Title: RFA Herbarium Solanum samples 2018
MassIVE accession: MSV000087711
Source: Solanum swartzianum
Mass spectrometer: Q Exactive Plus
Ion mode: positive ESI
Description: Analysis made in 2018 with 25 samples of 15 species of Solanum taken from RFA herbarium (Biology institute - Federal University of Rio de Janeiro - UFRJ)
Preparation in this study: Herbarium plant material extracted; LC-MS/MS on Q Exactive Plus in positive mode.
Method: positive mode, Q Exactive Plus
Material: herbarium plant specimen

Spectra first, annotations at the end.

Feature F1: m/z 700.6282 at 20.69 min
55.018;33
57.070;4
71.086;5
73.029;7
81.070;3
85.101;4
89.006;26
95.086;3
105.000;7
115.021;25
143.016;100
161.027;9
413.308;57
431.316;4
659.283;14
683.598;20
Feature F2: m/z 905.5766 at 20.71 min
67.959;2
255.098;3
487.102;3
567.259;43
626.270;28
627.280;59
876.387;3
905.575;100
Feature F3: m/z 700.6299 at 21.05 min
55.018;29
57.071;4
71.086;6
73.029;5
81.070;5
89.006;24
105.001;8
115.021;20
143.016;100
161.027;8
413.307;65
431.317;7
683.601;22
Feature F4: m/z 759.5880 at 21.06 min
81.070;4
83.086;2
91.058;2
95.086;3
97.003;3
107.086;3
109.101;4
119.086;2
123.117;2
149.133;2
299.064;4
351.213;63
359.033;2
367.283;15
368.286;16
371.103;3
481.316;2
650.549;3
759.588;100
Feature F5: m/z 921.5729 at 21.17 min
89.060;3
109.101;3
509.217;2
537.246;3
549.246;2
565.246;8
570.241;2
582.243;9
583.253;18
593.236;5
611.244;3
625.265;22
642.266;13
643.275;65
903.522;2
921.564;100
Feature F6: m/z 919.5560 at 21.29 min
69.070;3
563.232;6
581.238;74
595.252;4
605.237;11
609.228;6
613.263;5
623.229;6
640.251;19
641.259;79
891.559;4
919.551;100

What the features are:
F1 (700.6282): No confident match or formula.
F2 (905.5766): Not annotated.
F3 (700.6299): Not annotated.
F4 (759.5880): No confident match or formula.
F5 (921.5729): No confident match or formula.
F6 (919.5560): Not annotated.
